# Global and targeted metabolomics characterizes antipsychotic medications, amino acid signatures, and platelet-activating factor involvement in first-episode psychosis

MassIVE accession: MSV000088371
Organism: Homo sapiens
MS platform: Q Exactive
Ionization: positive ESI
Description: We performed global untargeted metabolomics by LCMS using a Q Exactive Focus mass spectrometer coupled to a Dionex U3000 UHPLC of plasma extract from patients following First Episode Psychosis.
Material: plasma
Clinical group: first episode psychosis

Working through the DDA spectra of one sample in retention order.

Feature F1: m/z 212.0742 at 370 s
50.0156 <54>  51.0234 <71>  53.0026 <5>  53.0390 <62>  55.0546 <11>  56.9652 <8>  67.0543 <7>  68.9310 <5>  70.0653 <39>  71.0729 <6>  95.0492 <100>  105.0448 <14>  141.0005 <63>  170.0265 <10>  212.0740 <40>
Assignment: Best ion formula, uncertain: C10H14NO2S+.
Peak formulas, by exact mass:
  m/z 50.0156 C4H2+•
  m/z 51.0234 C4H3+
  m/z 53.0026 C3HO+
  m/z 53.0390 C4H5+
  m/z 55.0546 C4H7+
  m/z 67.0543 C5H7+
  m/z 70.0653 C4H8N+
  m/z 95.0492 C6H7O+
  m/z 141.0005 C6H5O2S+ loss of C4H9N
  m/z 170.0265 C7H8NO2S+ loss of C3H6
  m/z 212.0740 precursor
Ranked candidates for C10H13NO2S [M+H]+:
  1-(benzenesulfonyl)pyrrolidine, O=S(=O)(c1ccccc1)N1CCCC1: 44%
  something else: 56%

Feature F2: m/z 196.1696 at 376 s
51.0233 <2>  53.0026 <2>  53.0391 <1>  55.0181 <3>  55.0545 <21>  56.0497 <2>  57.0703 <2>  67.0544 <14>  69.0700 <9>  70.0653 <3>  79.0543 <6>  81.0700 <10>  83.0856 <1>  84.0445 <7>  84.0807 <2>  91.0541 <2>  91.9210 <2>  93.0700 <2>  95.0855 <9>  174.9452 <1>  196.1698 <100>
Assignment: Ion C12H22NO+, likely [M+H]+ of C12H21NO; structure open.
Peak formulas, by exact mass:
  m/z 51.0233 C4H3+
  m/z 53.0026 C3HO+
  m/z 53.0391 C4H5+
  m/z 55.0181 C3H3O+
  m/z 55.0545 C4H7+
  m/z 56.0497 C3H6N+
  m/z 57.0703 C4H9+
  m/z 67.0544 C5H7+
  m/z 69.0700 C5H9+
  m/z 70.0653 C4H8N+
  m/z 79.0543 C6H7+
  m/z 81.0700 C6H9+
  m/z 83.0856 C6H11+
  m/z 84.0445 C4H6NO+
  m/z 84.0807 C5H10N+
  m/z 91.0541 C7H7+
  m/z 93.0700 C7H9+
  m/z 95.0855 C7H11+
  m/z 196.1698 precursor
Ranked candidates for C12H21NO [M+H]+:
  5-[(E)-oct-1-enyl]pyrrolidin-2-one, CCCCCCC=CC1CCC(=O)N1: 17%
  something else: 83%

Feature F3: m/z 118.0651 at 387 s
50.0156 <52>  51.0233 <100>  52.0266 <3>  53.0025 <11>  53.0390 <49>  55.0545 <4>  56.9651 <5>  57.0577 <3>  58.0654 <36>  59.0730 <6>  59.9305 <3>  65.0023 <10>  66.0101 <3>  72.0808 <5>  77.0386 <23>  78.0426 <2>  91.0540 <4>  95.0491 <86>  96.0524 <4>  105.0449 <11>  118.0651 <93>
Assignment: Ion formula C8H8N+; adduct and structure open. Possibly formed in the source.
Peak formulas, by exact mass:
  m/z 50.0156 C4H2+•
  m/z 51.0233 C4H3+ loss of C4H5N
  m/z 53.0390 C4H5+ loss of C4H3N
  m/z 77.0386 C6H5+ loss of C2H3N
  m/z 91.0540 C7H7+ loss of HCN
  m/z 118.0651 precursor

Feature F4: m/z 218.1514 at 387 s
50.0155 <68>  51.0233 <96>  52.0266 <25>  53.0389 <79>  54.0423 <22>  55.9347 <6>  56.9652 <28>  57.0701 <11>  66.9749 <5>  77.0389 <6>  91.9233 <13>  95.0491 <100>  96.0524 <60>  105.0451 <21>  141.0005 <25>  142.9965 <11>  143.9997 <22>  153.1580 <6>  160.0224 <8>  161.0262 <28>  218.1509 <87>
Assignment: Ion formula C12H21NNaO+; adduct and structure open. This ion alone may not settle the call.
Peak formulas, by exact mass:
  m/z 50.0155 C4H2+•
  m/z 51.0233 C4H3+
  m/z 53.0389 C4H5+
  m/z 57.0701 C4H9+
  m/z 77.0389 C6H5+
  m/z 95.0491 C6H7O+
  m/z 218.1509 precursor

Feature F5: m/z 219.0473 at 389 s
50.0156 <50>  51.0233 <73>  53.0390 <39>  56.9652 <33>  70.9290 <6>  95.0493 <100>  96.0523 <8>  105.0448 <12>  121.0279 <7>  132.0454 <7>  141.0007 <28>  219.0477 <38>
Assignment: Ion formula C12H11O2S+; adduct and structure open. Class: Benzene and substituted derivatives.
Peak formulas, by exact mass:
  m/z 50.0156 C4H2+•
  m/z 51.0233 C4H3+
  m/z 53.0390 C4H5+
  m/z 95.0493 C6H7O+
  m/z 121.0279 C7H5O2+ loss of C5H6S
  m/z 141.0007 C6H5O2S+ loss of C6H6
  m/z 219.0477 precursor

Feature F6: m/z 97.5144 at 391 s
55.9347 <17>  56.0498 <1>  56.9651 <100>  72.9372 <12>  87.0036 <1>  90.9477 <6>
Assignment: Not annotated.

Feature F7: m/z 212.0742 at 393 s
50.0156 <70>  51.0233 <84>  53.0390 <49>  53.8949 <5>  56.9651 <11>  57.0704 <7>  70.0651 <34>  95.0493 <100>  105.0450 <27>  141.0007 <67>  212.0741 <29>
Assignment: Best ion formula, uncertain: C10H14NO2S+.
Peak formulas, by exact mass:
  m/z 50.0156 C4H2+•
  m/z 51.0233 C4H3+
  m/z 53.0390 C4H5+
  m/z 57.0704 C4H9+
  m/z 70.0651 C4H8N+
  m/z 95.0493 C6H7O+
  m/z 141.0007 C6H5O2S+ loss of C4H9N
  m/z 212.0741 precursor
Ranked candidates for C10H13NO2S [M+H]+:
  1-(benzenesulfonyl)pyrrolidine, O=S(=O)(c1ccccc1)N1CCCC1: 44%
  something else: 56%

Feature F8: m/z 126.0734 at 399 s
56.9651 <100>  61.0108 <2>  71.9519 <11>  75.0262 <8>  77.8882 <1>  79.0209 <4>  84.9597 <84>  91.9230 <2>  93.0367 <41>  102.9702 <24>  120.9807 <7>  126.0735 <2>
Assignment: Unassigned.

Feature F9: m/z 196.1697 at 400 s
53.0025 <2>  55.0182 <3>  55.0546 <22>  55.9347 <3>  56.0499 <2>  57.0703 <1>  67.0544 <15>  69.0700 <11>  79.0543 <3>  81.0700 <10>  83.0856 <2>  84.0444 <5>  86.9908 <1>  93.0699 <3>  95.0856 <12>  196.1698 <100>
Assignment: Ion C12H22NO+, likely [M+H]+ of C12H21NO; structure open.
Peak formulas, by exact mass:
  m/z 53.0025 C3HO+
  m/z 55.0182 C3H3O+
  m/z 55.0546 C4H7+
  m/z 56.0499 C3H6N+
  m/z 57.0703 C4H9+
  m/z 67.0544 C5H7+
  m/z 69.0700 C5H9+
  m/z 79.0543 C6H7+
  m/z 81.0700 C6H9+
  m/z 83.0856 C6H11+
  m/z 84.0444 C4H6NO+
  m/z 93.0699 C7H9+
  m/z 95.0856 C7H11+
  m/z 196.1698 precursor
Ranked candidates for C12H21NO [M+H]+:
  5-[(E)-oct-1-enyl]pyrrolidin-2-one, CCCCCCC=CC1CCC(=O)N1: 16%
  something else: 84%

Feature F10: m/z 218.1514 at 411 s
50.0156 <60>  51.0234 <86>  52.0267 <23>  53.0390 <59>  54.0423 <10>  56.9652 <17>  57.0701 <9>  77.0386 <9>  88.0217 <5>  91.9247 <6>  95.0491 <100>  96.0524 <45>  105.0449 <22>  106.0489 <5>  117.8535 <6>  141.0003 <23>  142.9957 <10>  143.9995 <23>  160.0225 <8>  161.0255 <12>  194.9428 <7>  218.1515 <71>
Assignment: Ion formula C12H21NNaO+; adduct and structure open. This ion alone may not settle the call.
Peak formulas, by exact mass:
  m/z 50.0156 C4H2+•
  m/z 51.0234 C4H3+
  m/z 53.0390 C4H5+
  m/z 57.0701 C4H9+
  m/z 77.0386 C6H5+
  m/z 95.0491 C6H7O+
  m/z 218.1515 precursor

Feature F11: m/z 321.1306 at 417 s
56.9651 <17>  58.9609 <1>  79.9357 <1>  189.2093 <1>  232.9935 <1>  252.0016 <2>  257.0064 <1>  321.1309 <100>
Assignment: No annotation.

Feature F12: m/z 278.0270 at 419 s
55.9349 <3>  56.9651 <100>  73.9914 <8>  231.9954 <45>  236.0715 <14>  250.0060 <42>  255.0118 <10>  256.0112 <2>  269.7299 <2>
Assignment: Not annotated.

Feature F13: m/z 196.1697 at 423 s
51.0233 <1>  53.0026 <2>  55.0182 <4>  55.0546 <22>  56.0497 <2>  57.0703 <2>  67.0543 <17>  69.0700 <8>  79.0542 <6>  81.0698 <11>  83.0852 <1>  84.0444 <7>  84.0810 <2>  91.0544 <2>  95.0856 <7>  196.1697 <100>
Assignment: Ion C12H22NO+, likely [M+H]+ of C12H21NO; structure open.
Peak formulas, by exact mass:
  m/z 51.0233 C4H3+
  m/z 53.0026 C3HO+
  m/z 55.0182 C3H3O+
  m/z 55.0546 C4H7+
  m/z 56.0497 C3H6N+
  m/z 57.0703 C4H9+
  m/z 67.0543 C5H7+
  m/z 69.0700 C5H9+
  m/z 79.0542 C6H7+
  m/z 81.0698 C6H9+
  m/z 83.0852 C6H11+
  m/z 84.0444 C4H6NO+
  m/z 84.0810 C5H10N+
  m/z 91.0544 C7H7+
  m/z 95.0856 C7H11+
  m/z 196.1697 precursor
Ranked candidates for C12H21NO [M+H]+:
  5-[(E)-oct-1-enyl]pyrrolidin-2-one, CCCCCCC=CC1CCC(=O)N1: 17%
  something else: 83%

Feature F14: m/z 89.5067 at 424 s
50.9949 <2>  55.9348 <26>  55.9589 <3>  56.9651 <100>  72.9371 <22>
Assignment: Not annotated.

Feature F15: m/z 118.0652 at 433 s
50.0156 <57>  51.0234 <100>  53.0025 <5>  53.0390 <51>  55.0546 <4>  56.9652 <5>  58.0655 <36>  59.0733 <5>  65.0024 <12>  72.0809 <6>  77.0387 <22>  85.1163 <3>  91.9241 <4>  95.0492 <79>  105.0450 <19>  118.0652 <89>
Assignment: Ion formula C8H8N+; adduct and structure open.
Peak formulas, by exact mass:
  m/z 50.0156 C4H2+•
  m/z 51.0234 C4H3+ loss of C4H5N
  m/z 53.0390 C4H5+ loss of C4H3N
  m/z 77.0387 C6H5+ loss of C2H3N
  m/z 118.0652 precursor

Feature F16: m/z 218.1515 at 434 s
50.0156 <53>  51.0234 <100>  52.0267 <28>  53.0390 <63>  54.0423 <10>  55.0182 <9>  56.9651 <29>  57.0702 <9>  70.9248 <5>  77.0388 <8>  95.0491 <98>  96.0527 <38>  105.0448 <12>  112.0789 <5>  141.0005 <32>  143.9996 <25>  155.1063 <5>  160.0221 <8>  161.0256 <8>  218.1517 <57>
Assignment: Ion formula C12H21NNaO+; adduct and structure open. This ion alone may not settle the call.
Peak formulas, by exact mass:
  m/z 50.0156 C4H2+•
  m/z 51.0234 C4H3+
  m/z 53.0390 C4H5+
  m/z 55.0182 C3H3O+
  m/z 57.0702 C4H9+
  m/z 77.0388 C6H5+
  m/z 95.0491 C6H7O+
  m/z 218.1517 precursor

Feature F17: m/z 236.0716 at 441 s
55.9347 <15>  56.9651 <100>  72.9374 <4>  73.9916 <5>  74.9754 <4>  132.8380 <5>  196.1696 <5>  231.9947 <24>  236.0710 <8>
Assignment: No annotation.

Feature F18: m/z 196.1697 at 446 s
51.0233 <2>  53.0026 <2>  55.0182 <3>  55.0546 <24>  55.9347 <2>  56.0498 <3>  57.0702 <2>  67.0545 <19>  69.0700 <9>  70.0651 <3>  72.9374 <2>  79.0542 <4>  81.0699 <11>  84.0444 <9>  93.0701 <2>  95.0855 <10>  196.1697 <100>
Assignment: Ion C12H22NO+, likely [M+H]+ of C12H21NO; structure open.
Peak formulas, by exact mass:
  m/z 51.0233 C4H3+
  m/z 53.0026 C3HO+
  m/z 55.0182 C3H3O+
  m/z 55.0546 C4H7+
  m/z 56.0498 C3H6N+
  m/z 57.0702 C4H9+
  m/z 67.0545 C5H7+
  m/z 69.0700 C5H9+
  m/z 70.0651 C4H8N+
  m/z 79.0542 C6H7+
  m/z 81.0699 C6H9+
  m/z 84.0444 C4H6NO+
  m/z 93.0701 C7H9+
  m/z 95.0855 C7H11+
  m/z 196.1697 precursor
Ranked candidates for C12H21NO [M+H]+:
  5-[(E)-oct-1-enyl]pyrrolidin-2-one, CCCCCCC=CC1CCC(=O)N1: 16%
  something else: 84%

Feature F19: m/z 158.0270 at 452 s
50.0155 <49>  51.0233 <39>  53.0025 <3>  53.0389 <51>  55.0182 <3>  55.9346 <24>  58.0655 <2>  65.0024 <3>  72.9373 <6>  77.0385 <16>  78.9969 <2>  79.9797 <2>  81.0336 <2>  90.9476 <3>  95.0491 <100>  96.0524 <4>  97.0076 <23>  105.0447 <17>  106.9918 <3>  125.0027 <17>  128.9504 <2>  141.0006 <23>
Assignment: Level 3: C6H7NO2S | [M+H]+ | Benzenesulfonamide or isomer | NS(=O)(=O)c1ccccc1.
Peak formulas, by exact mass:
  m/z 50.0155 C4H2+•
  m/z 51.0233 C4H3+
  m/z 53.0389 C4H5+
  m/z 55.0182 C3H3O+
  m/z 65.0024 C4HO+ loss of C2H7NOS
  m/z 77.0385 C6H5+ loss of H3NO2S
  m/z 81.0336 C5H5O+ loss of CH3NOS
  m/z 95.0491 C6H7O+ loss of HNOS

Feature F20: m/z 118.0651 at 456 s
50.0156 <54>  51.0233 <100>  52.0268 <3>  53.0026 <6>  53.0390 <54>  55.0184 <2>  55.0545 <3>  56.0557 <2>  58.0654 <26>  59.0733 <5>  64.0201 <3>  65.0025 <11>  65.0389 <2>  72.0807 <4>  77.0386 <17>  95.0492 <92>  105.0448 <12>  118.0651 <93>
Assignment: Ion formula C8H8N+; adduct and structure open.
Peak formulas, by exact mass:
  m/z 50.0156 C4H2+•
  m/z 51.0233 C4H3+ loss of C4H5N
  m/z 53.0390 C4H5+ loss of C4H3N
  m/z 77.0386 C6H5+ loss of C2H3N
  m/z 118.0651 precursor

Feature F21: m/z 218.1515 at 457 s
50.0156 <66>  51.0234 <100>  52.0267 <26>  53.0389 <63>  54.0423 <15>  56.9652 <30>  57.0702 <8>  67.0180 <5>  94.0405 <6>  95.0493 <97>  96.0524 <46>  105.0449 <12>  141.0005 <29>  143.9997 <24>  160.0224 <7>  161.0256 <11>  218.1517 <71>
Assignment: Ion formula C12H21NNaO+; adduct and structure open. This ion alone may not settle the call.
Peak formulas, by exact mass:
  m/z 50.0156 C4H2+•
  m/z 51.0234 C4H3+
  m/z 53.0389 C4H5+
  m/z 57.0702 C4H9+
  m/z 67.0180 C4H3O+
  m/z 95.0493 C6H7O+
  m/z 218.1517 precursor

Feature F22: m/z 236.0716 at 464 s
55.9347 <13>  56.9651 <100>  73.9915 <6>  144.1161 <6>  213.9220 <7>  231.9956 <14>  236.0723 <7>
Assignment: No annotation.

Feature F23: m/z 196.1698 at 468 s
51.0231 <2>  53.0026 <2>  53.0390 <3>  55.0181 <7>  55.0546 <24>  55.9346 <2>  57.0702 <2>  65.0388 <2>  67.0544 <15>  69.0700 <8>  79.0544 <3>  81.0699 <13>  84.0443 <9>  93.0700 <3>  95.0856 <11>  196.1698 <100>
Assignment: Ion C12H22NO+, likely [M+H]+ of C12H21NO; structure open.
Peak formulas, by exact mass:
  m/z 51.0231 C4H3+
  m/z 53.0026 C3HO+
  m/z 53.0390 C4H5+
  m/z 55.0181 C3H3O+
  m/z 55.0546 C4H7+
  m/z 57.0702 C4H9+
  m/z 65.0388 C5H5+
  m/z 67.0544 C5H7+
  m/z 69.0700 C5H9+
  m/z 79.0544 C6H7+
  m/z 81.0699 C6H9+
  m/z 84.0443 C4H6NO+
  m/z 93.0700 C7H9+
  m/z 95.0856 C7H11+
  m/z 196.1698 precursor
Ranked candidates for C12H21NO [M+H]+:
  5-[(E)-oct-1-enyl]pyrrolidin-2-one, CCCCCCC=CC1CCC(=O)N1: 16%
  something else: 84%

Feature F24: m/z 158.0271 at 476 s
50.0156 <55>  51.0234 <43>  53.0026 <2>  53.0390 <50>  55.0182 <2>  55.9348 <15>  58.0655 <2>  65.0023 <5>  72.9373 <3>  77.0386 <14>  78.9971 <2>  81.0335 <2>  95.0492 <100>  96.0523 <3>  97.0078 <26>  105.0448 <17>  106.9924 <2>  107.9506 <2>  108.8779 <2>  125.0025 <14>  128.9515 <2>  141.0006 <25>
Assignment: Formula C6H7NO2S, ion [M+H]+. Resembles Benzenesulfonamide (NS(=O)(=O)c1ccccc1) but not peak for peak; possibly an isomer.
Peak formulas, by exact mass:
  m/z 50.0156 C4H2+•
  m/z 51.0234 C4H3+
  m/z 53.0390 C4H5+
  m/z 55.0182 C3H3O+
  m/z 65.0023 C4HO+ loss of C2H7NOS
  m/z 77.0386 C6H5+ loss of H3NO2S
  m/z 81.0335 C5H5O+ loss of CH3NOS
  m/z 95.0492 C6H7O+ loss of HNOS

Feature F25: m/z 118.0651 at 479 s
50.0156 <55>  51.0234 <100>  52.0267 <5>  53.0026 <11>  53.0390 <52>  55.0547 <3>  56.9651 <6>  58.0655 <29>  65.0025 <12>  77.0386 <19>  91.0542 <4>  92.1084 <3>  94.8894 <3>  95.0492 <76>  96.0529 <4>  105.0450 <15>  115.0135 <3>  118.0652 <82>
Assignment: Ion formula C8H8N+; adduct and structure open.
Peak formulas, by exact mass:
  m/z 50.0156 C4H2+•
  m/z 51.0234 C4H3+ loss of C4H5N
  m/z 53.0390 C4H5+ loss of C4H3N
  m/z 77.0386 C6H5+ loss of C2H3N
  m/z 91.0542 C7H7+ loss of HCN
  m/z 118.0652 precursor
